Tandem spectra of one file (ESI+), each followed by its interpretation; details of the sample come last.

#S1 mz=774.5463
184.0743|100 "C5H15NO4P+"; 185.0779|22; 186.0786|7; 385.2754|18 "C25H37O3+"; 390.2782|4 "C20H41NO4P+"
Interpretation: Ion formula C45H77NO7P+; adduct and structure open. (p = 0.99). Elutes at 19.9 min.

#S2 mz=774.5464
93.0703|5 "C7H9+"; 184.0742|100 "C5H15NO4P+"; 185.0779|19; 186.0785|5; 292.3013|9 "C20H38N+"; 385.2755|56 "C25H37O3+"; 390.2786|11 "C20H41NO4P+"
Interpretation: Ion formula C45H77NO7P+; adduct and structure open. (p = 0.99). Elutes at 20.1 min.

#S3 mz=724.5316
91.0547|8 "C7H7+"; 93.0704|8 "C7H9+"; 95.0860|10 "C7H11+"; 105.0704|7 "C8H9+"; 107.0860|7 "C8H11+"; 109.1017|4 "C8H13+"; 119.0861|12 "C9H11+"; 121.1018|8 "C9H13+"; 129.0553|12 "C6H9O3+"; 131.0862|5 "C10H11+"; 133.1019|9 "C10H13+"; 135.1176|4 "C10H15+"; 147.1177|5 "C11H15+"; 157.1021|4 "C12H13+"; 203.1805|19 "C15H23+"; 266.2856|22 "C18H36N+"; 269.2280|8 "C20H29+"; 361.2756|100 "C23H37O3+"; 364.2629|31 "C18H39NO4P+"
Interpretation: Ion formula C41H75NO7P+; adduct and structure open. (p = 1.00). Elutes at 20.3 min.

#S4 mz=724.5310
91.0547|9 "C7H7+"; 93.0704|9 "C7H9+"; 95.0860|10 "C7H11+"; 105.0704|8 "C8H9+"; 107.0860|6 "C8H11+"; 109.1018|5 "C8H13+"; 117.0704|4 "C9H9+"; 119.0862|13 "C9H11+"; 121.1019|7 "C9H13+"; 129.0553|11 "C6H9O3+"; 131.0862|7 "C10H11+"; 133.1018|9 "C10H13+"; 147.1175|5 "C11H15+"; 203.1805|17 "C15H23+"; 266.2856|22 "C18H36N+"; 269.2275|8 "C20H29+"; 361.2757|100 "C23H37O3+"; 364.2631|33 "C18H39NO4P+"
Interpretation: Ion formula C41H75NO7P+; adduct and structure open. (p = 1.00). Elutes at 20.4 min.

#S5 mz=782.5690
146.9827|100 "C2H5NaO4P+"; 577.5226|41 "C37H69O4+"; 599.5047|46; 723.4979|13 "C39H73NaO8P+ (loss of C3H9N)"; 782.5716|5 "C42H82NNaO8P+ precursor"
Interpretation: Lipid PC 34:1 (C42H82NO8P, [M+Na]+); chains and positions are not fixed. (p = 0.97). Elutes at 20.5 min.

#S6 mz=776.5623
184.0743|100 "C5H15NO4P+"; 185.0779|20; 186.0788|6; 266.2855|5 "C18H36N+"; 364.2626|6 "C18H39NO4P+"; 413.3071|21 "C27H41O3+"
Interpretation: Ion formula C45H79NO7P+; adduct and structure open. (p = 0.95). Elutes at 21.0 min.

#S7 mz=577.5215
93.0705|4 "C7H9+"; 95.0861|41 "C7H11+"; 97.1017|21 "C7H13+"; 107.0862|4 "C8H11+"; 109.1018|28 "C8H13+"; 111.1175|10 "C8H15+"; 121.1019|15 "C9H13+"; 123.1176|14 "C9H15+"; 125.1333|3 "C9H17+"; 135.1177|15 "C10H15+"; 137.1334|7 "C10H17+"; 149.1334|8 "C11H17+"; 151.1491|4 "C11H19+"; 153.1283|3 "C10H17O+"; 163.1492|3 "C12H19+"; 165.1648|4 "C12H21+"; 221.2278|3 "C16H29+"; 239.2384|15 "C16H31O+"; 247.2435|8 "C18H31+"; 265.2543|21 "C18H33O+"; 577.5226|100 "C37H69O4+ precursor"
Interpretation: Ion formula C37H69O4+; adduct and structure open. (p = 1.00). Elutes at 21.0 min.

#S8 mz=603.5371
93.0704|7 "C7H9+"; 95.0860|48 "C7H11+"; 97.1017|33 "C7H13+"; 99.0810|3 "C6H11O+"; 107.0861|9 "C8H11+"; 109.1017|32 "C8H13+"; 111.1174|17 "C8H15+"; 113.0967|4 "C7H13O+"; 121.1018|28 "C9H13+"; 123.1175|13 "C9H15+"; 125.1332|3 "C9H17+"; 135.1176|28 "C10H15+"; 137.1332|6 "C10H17+"; 149.1333|16 "C11H17+"; 151.1489|7 "C11H19+"; 153.1283|4 "C10H17O+"; 163.1491|8 "C12H19+"; 165.1647|6 "C12H21+"; 177.1648|3 "C13H21+"; 247.2434|16 "C18H31+"; 265.2541|43 "C18H33O+"; 603.5381|100 "C39H71O4+ precursor"
Interpretation: Ion formula C39H71O4+; adduct and structure open. (p = 1.00). Elutes at 21.1 min.

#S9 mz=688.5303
95.0860|5 "C7H11+"; 97.1017|5 "C7H13+"; 121.1018|4 "C9H13+"; 135.1176|5 "C10H15+"; 266.2856|12 "C18H36N+"; 311.2597|24 "C19H35O3+"; 325.2754|100 "C20H37O3+"; 339.2910|27 "C21H39O3+"; 364.2628|14 "C18H39NO4P+"
Interpretation: C38H75NO7P+; most likely C38H74NO7P as [M+H]+. No structure assigned. (p = 1.00). Elutes at 21.2 min.

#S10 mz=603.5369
93.0704|8 "C7H9+"; 95.0861|43 "C7H11+"; 97.1017|30 "C7H13+"; 107.0862|9 "C8H11+"; 109.1018|28 "C8H13+"; 111.0811|3 "C7H11O+"; 111.1175|17 "C8H15+"; 121.1019|33 "C9H13+"; 123.1176|12 "C9H15+"; 125.1332|3 "C9H17+"; 135.1177|33 "C10H15+"; 137.1334|5 "C10H17+"; 139.1128|3 "C9H15O+"; 149.1334|16 "C11H17+"; 151.1491|5 "C11H19+"; 153.1284|6 "C10H17O+"; 163.1492|7 "C12H19+"; 165.1648|6 "C12H21+"; 177.1649|3 "C13H21+"; 247.2436|17 "C18H31+"; 265.2543|43 "C18H33O+"; 603.5385|100 "C39H71O4+ precursor"
Interpretation: Ion formula C39H71O4+; adduct and structure open. Likely class: Glycerolipids. (p = 1.00). Elutes at 21.3 min.

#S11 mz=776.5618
91.0547|6 "C7H7+"; 93.0703|8 "C7H9+"; 95.0860|6 "C7H11+"; 105.0704|4 "C8H9+"; 107.0860|5 "C8H11+"; 119.0862|6 "C9H11+"; 121.1019|4 "C9H13+"; 131.0862|4 "C10H11+"; 133.1019|4 "C10H13+"; 184.0743|59 "C5H15NO4P+"; 185.0781|11; 186.0788|5; 294.3171|17 "C20H40N+"; 385.2756|100 "C25H37O3+"; 392.2943|22 "C20H43NO4P+"
Interpretation: Ion formula C45H79NO7P+; adduct and structure open. (p = 1.00). Elutes at 21.8 min.

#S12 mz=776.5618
184.0638|5; 385.2791|40 "C28H35N+•"; 392.2966|100 "C27H38NO+"; 758.5831|15
Interpretation: Ion formula C45H79NO7P+; adduct and structure open. Likely class: Glycerophospholipids. (p = 0.96). Elutes at 21.8 min.

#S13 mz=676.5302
257.2489|5 "C16H33O2+"; 266.2857|9 "C18H36N+"; 285.2440|14 "C17H33O3+"; 313.2754|100 "C19H37O3+"; 364.2631|12 "C18H39NO4P+"
Interpretation: C37H75NO7P+; most likely C37H74NO7P as [M+H]+. No structure assigned. Likely class: Glycerophospholipids. (p = 0.99). Elutes at 21.8 min.

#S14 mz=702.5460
95.0860|6 "C7H11+"; 266.2857|10 "C18H36N+"; 292.3015|5 "C20H38N+"; 313.2755|61 "C19H37O3+"; 339.2912|100 "C21H39O3+"; 364.2630|14 "C18H39NO4P+"; 390.2789|8 "C20H41NO4P+"
Interpretation: Ion formula C39H77NO7P+; adduct and structure open. (p = 0.99). Elutes at 21.8 min.

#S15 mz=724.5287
95.0859|9 "C7H11+"; 97.0652|8 "C6H9O+"; 97.1017|7 "C7H13+"; 107.0860|5 "C8H11+"; 109.1017|8 "C8H13+"; 120.9667|58; 121.1018|10 "C9H13+"; 135.1176|10 "C10H15+"; 145.9985|14 "C2H6NNaO3P+"; 164.0092|100 "C2H8NNaO4P+"; 265.2538|6 "C18H33O+"; 279.2697|33 "C19H35O+"; 307.3009|6 "C21H39O+"; 386.2451|6 "C18H38NNaO4P+"; 413.2075|5 "C19H35NaO6P+"; 417.2400|6 "C19H39NaO6P+"; 441.2399|26 "C21H39NaO6P+"; 561.5268|35; 583.5090|27 "C37H68NaO3+"; 601.5199|5 "C37H70NaO4+"; 681.4863|96 "C37H71NaO7P+ (loss of C2H5N)"; 724.5287|12 "C39H76NNaO7P+ precursor"
Interpretation: C39H76NNaO7P+; most likely C39H76NO7P as [M+Na]+. No structure assigned. (p = 0.95). Elutes at 22.0 min.

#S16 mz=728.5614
95.0860|9 "C7H11+"; 97.1016|6 "C7H13+"; 109.1017|6 "C8H13+"; 123.1174|4 "C9H15+"; 266.2855|8 "C18H36N+"; 294.3169|11 "C20H40N+"; 337.2753|100 "C21H37O3+"; 339.2908|47 "C21H39O3+"; 364.2627|9 "C18H39NO4P+"; 365.3065|71 "C23H41O3+"; 390.2784|6 "C20H41NO4P+"; 392.2939|15 "C20H43NO4P+"
Interpretation: C41H79NO7P+; most likely C41H78NO7P as [M+H]+. No structure assigned. (p = 0.99). Elutes at 22.2 min.

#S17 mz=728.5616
95.0860|10 "C7H11+"; 97.1017|4 "C7H13+"; 109.1018|6 "C8H13+"; 121.1019|4 "C9H13+"; 266.2856|10 "C18H36N+"; 273.2595|5 "C20H33+"; 294.3172|6 "C20H40N+"; 337.2755|58 "C21H37O3+"; 339.2911|23 "C21H39O3+"; 364.2629|17 "C18H39NO4P+"; 365.3068|100 "C23H41O3+"; 392.2945|8 "C20H43NO4P+"
Interpretation: C41H79NO7P+; most likely C41H78NO7P as [M+H]+. No structure assigned. (p = 1.00). Elutes at 22.4 min.

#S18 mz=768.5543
120.9666|51; 145.9984|5 "C2H6NNaO3P+"; 164.0091|100 "C2H8NNaO4P+"; 441.2396|7 "C21H39NaO6P+"; 605.5533|81; 627.5352|77 "C39H72NaO4+"; 725.5125|20 "C39H75NaO8P+ (loss of C2H5N)"; 768.5551|6 "C41H80NNaO8P+ precursor"
Interpretation: Lipid PE 36:1 (C41H80NO8P, [M+Na]+); chains and positions are not fixed. (p = 0.97). Elutes at 22.5 min.

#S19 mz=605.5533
93.0704|8 "C7H9+"; 95.0860|63 "C7H11+"; 97.1016|39 "C7H13+"; 107.0861|7 "C8H11+"; 109.1017|43 "C8H13+"; 111.1174|20 "C8H15+"; 121.1018|23 "C9H13+"; 123.1175|20 "C9H15+"; 125.1331|4 "C9H17+"; 135.1176|23 "C10H15+"; 137.1332|9 "C10H17+"; 149.1333|11 "C11H17+"; 151.1490|6 "C11H19+"; 153.1282|4 "C10H17O+"; 163.1490|4 "C12H19+"; 165.1647|5 "C12H21+"; 247.2434|12 "C18H31+"; 249.2590|3 "C18H33+"; 265.2540|25 "C18H33O+"; 267.2697|11 "C18H35O+"; 605.5536|100 "C39H73O4+ precursor"
Interpretation: Ion formula C39H73O4+; adduct and structure open. (p = 0.96). Elutes at 22.5 min.

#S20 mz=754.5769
95.0859|7 "C7H11+"; 109.1017|4 "C8H13+"; 294.3170|9 "C20H40N+"; 363.2911|100 "C23H39O3+"; 391.3225|17 "C25H43O3+"; 392.2942|16 "C20H43NO4P+"
Interpretation: Ion formula C43H81NO7P+; adduct and structure open. (p = 1.00). Elutes at 22.6 min.

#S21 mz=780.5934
93.0704|6 "C7H9+"; 95.0860|10 "C7H11+"; 107.0860|5 "C8H11+"; 109.1017|6 "C8H13+"; 121.1018|7 "C9H13+"; 135.1176|4 "C10H15+"; 266.2856|11 "C18H36N+"; 292.3013|6 "C20H38N+"; 364.2628|17 "C18H39NO4P+"; 389.3070|5 "C25H41O3+"; 390.2785|11 "C20H41NO4P+"; 391.3226|69 "C25H43O3+"; 417.3383|100 "C27H45O3+"
Interpretation: Ion formula C45H83NO7P+; adduct and structure open. (p = 0.98). Elutes at 22.7 min.

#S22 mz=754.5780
93.0703|5 "C7H9+"; 95.0859|11 "C7H11+"; 107.0859|5 "C8H11+"; 109.1016|6 "C8H13+"; 121.1018|7 "C9H13+"; 135.1175|5 "C10H15+"; 266.2856|9 "C18H36N+"; 294.3169|8 "C20H40N+"; 363.2909|70 "C23H39O3+"; 364.2627|15 "C18H39NO4P+"; 391.3224|100 "C25H43O3+"; 392.2941|14 "C20H43NO4P+"
Interpretation: Ion formula C43H81NO7P+; adduct and structure open. (p = 1.00). Elutes at 22.7 min.

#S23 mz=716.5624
280.3010|9 "C19H38N+"; 294.3163|4 "C20H40N+"; 325.2752|44 "C20H37O3+"; 339.2909|100 "C21H39O3+"; 353.3065|20 "C22H41O3+"; 367.3221|5 "C23H43O3+"; 378.2785|13 "C19H41NO4P+"; 392.2944|6 "C20H43NO4P+"
Interpretation: C40H79NO7P+; most likely C40H78NO7P as [M+H]+. No structure assigned. Likely class: Glycerophospholipids. (p = 0.98). Elutes at 22.7 min.

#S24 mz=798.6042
95.0860|11 "C7H11+"; 97.1016|5 "C7H13+"; 109.1017|9 "C8H13+"; 121.1018|6 "C9H13+"; 123.1174|5 "C9H15+"; 135.1176|5 "C10H15+"; 146.9826|47; 167.9807|6; 184.0743|100 "C5H15NO4P+"; 185.0781|4; 265.2537|7 "C18H33O+"; 593.5530|22 "C38H73O4+"; 615.5353|20 "C40H71O4+"; 657.5851|94 "C43H77O4+"; 739.5295|8 "C42H76O8P+ (loss of C3H9N)"
Interpretation: Ion formula C45H85NO8P+; adduct and structure open. (p = 0.96). Elutes at 22.8 min.

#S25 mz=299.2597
95.0860|11 "C7H11+"; 97.1016|2 "C7H13+"; 103.0758|2 "C5H11O2+"; 109.1017|7 "C8H13+"; 111.1174|2 "C8H15+"; 117.0917|1 "C6H13O2+"; 123.1175|4 "C9H15+"; 125.1332|1 "C9H17+"; 137.1332|2 "C10H17+"; 151.1489|1 "C11H19+"; 207.2119|1 "C15H27+ (loss of C3H8O3)"; 225.2225|6 "C15H29O+ (loss of C3H6O2)"; 243.2332|13 "C15H31O2+ (loss of C3H4O)"; 299.2596|100 "C18H35O3+ precursor"
Interpretation: Ion formula C18H35O3+; adduct and structure open. Likely class: Glycerolipids. (p = 0.99). Elutes at 22.9 min.

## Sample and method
Organism or sample type: Homo sapiens
MS platform: LTQ Orbitrap Velos
This injection: time: 48 h; strain: HEK293T; material: cells
Data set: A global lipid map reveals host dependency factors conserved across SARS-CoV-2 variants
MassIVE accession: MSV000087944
